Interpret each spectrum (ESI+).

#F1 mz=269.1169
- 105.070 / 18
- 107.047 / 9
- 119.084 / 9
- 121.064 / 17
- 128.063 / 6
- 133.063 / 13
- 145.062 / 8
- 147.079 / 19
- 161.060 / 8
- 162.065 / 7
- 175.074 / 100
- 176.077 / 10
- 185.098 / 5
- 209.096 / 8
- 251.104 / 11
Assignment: Ion formula C17H17O3+; adduct and structure open. Eluted at 4.4 min.
Candidates for C17H18O4 [M+H-H2O]+, with the chance of each: Diphenolic acid, CC(CCC(=O)O)(c1ccc(O)cc1)c1ccc(O)cc1, p=0.30; other, p=0.70
Peak formulas, by exact mass: m/z 105.070 C8H9+; m/z 107.047 C7H7O+; m/z 119.084 C9H11+; m/z 121.064 C8H9O+; m/z 133.063 C9H9O+; m/z 147.079 C10H11O+; m/z 175.074 C11H11O2+ (C6H6O lost); m/z 209.096 C15H13O+ (C2H4O2 lost); m/z 251.104 C17H15O2+ (H2O lost)

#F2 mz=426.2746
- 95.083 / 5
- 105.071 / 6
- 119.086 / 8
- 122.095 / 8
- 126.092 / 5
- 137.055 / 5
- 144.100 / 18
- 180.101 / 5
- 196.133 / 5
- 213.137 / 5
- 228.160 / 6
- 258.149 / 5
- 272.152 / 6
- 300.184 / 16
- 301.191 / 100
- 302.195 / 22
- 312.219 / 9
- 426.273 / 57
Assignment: Unassigned. Eluted at 4.5 min.

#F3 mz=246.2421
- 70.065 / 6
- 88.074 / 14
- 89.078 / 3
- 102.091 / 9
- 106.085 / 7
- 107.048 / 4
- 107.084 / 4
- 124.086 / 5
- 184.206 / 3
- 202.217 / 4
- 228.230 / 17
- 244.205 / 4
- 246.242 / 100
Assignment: Ion formula C14H32NO2+; adduct and structure open. Eluted at 4.6 min.
Peak formulas, by exact mass: m/z 107.084 C8H11+; m/z 228.230 C14H30NO+ (H2O lost); m/z 246.242 C14H32NO2+ precursor

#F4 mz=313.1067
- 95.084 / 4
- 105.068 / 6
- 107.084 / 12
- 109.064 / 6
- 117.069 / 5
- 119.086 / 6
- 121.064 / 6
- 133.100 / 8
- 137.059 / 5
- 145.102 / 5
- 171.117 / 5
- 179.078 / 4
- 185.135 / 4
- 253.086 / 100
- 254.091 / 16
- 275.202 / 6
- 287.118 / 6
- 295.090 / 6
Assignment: Likely formula C18H16O5 ([M+H]+, ion C18H17O5+). Eluted at 4.7 min.
Peak formulas, by exact mass: m/z 105.068 C8H9+; m/z 107.084 C8H11+; m/z 109.064 C7H9O+; m/z 117.069 C9H9+; m/z 119.086 C9H11+; m/z 121.064 C8H9O+; m/z 133.100 C10H13+; m/z 137.059 C8H9O2+; m/z 253.086 C16H13O3+ (C2H4O2 lost)

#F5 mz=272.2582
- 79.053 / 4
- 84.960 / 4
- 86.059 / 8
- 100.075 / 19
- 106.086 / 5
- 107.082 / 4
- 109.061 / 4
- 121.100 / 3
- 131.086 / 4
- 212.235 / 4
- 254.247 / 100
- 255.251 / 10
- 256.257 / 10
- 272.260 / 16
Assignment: Likely formula C16H33NO2 ([M+H]+, ion C16H34NO2+). Eluted at 5.4 min.
Candidates for C16H33NO2 [M+H]+, with the chance of each: CCCCCCCCCCCCN1CCOC(O)C1 (in silico), p=0.11; other, p=0.89
Peak formulas, by exact mass: m/z 86.059 C4H8NO+; m/z 100.075 C5H10NO+; m/z 106.086 C4H12NO2+; m/z 254.247 C16H32NO+ (H2O lost)

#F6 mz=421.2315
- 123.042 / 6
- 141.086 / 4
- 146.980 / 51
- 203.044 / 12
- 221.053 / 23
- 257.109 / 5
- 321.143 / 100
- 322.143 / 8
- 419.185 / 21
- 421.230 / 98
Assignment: Likely formula C18H39O7P ([M+Na]+, ion C18H39NaO7P+). Eluted at 6.7 min.
Candidates for C18H39O7P [M+Na]+, with the chance of each: Tri(butoxyethyl)phosphate, CCCCOCCOP(=O)(OCCOCCCC)OCCOCCCC, p=0.17; other, p=0.83
Peak formulas, by exact mass: m/z 146.980 C2H5NaO4P+; m/z 221.053 C6H15NaO5P+; m/z 321.143 C12H27NaO6P+; m/z 421.230 C18H39NaO7P+ precursor

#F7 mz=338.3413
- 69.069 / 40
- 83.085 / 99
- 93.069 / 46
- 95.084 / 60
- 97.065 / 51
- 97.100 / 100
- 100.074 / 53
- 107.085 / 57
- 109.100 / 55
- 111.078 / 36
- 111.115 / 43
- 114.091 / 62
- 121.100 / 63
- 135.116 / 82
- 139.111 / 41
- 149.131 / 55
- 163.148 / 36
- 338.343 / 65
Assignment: Lipid FA 22:1 amide (C22H43NO, [M+H]+), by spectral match. Compound class: fatty acid amide. Eluted at 9.4 min.
Peak formulas, by exact mass: m/z 69.069 C5H9+; m/z 83.085 C6H11+; m/z 93.069 C7H9+; m/z 95.084 C7H11+; m/z 97.065 C6H9O+; m/z 97.100 C7H13+; m/z 100.074 C5H10NO+; m/z 107.085 C8H11+; m/z 109.100 C8H13+; m/z 111.078 C7H11O+; m/z 111.115 C8H15+; m/z 114.091 C6H12NO+; m/z 121.100 C9H13+; m/z 135.116 C10H15+; m/z 139.111 C9H15O+; m/z 149.131 C11H17+; m/z 163.148 C12H19+

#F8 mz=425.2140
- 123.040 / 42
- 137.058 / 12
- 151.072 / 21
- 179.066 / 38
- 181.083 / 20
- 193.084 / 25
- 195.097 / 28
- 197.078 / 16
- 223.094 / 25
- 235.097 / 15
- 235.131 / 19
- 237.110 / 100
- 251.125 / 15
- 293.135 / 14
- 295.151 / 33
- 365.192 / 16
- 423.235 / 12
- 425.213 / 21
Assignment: Likely formula C20H34O8 ([M+Na]+, ion C20H34NaO8+). Eluted at 11.0 min.
Peak formulas, by exact mass: m/z 123.040 C5H8NaO2+; m/z 137.058 C8H9O2+; m/z 151.072 C7H12NaO2+; m/z 179.066 C8H12NaO3+; m/z 181.083 C8H14NaO3+; m/z 193.084 C11H13O3+; m/z 195.097 C9H16NaO3+; m/z 235.131 C14H19O3+; m/z 251.125 C14H19O4+; m/z 293.135 C14H22NaO5+; m/z 425.213 C20H34NaO8+ precursor

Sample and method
Source: Ceratotherium simum simum
Mass spectrometer: maXis
Preparation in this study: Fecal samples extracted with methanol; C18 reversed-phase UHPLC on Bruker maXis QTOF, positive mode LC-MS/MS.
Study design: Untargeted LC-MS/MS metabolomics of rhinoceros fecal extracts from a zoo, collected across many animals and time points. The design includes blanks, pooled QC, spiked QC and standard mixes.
Extract: methanol
Method: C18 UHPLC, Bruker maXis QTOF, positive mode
Material: feces
Study: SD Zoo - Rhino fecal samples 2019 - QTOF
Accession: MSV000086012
